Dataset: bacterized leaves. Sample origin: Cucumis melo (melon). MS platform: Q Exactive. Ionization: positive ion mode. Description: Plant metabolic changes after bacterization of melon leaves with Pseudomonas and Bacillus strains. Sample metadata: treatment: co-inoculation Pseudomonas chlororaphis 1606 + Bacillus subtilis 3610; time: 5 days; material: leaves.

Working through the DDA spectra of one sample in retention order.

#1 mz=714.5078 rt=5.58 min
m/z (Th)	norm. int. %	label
79.0546	9	C6H7+
81.0702	15	C6H9+
83.0857	6	C6H11+
85.1013	6	C6H13+
93.0700	11	C7H9+
95.0857	21	C7H11+
97.1014	4	C7H13+
107.0856	7	C8H11+
109.1013	11	C8H13+
119.0857	5	C9H11+
121.1012	10	C9H13+
135.1167	5	C10H15+
184.0739	5
573.4885	100	C37H65O4+ (C2H8NO4P lost)
Level 3: PE 34:3 | C39H72NO8P | [M+H]+.

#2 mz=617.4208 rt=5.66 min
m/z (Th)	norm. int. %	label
83.0858	44	C6H11+
95.0856	22	C7H11+
97.0650	21	C6H9O+
105.0702	21	C8H9+
107.0857	36	C8H11+
119.0858	30	C9H11+
121.1013	21	C9H13+
133.1013	24	C10H13+
145.1013	37	C11H13+
157.1016	23	C12H13+
165.0912	56	C10H13O2+
181.1225	26	C11H17O2+
203.1436	22	C14H19O+
221.1540	100	C14H21O2+
Best ion formula, uncertain: C40H57O5+. Likely class: Prenol lipids. (p = 0.88)

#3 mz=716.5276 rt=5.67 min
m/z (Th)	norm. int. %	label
79.0546	18	C6H7+
81.0702	52	C6H9+
83.0858	16	C6H11+
85.1014	20	C6H13+
93.0701	34	C7H9+
95.0856	52	C7H11+
97.1014	16	C7H13+
107.0857	21	C8H11+
109.1012	30	C8H13+
121.1014	15	C9H13+
169.0263	23	C4H10O5P+
573.4891	100	C37H65O4+ (C2H10NO4P lost)
575.5020	48	C37H67O4+ (C2H8NO4P lost)
587.5048	100	C38H67O4+ (CH8NO4P lost)
phosphatidylethanolamine; PE 34:2; C39H74NO8P; [M+H]+.
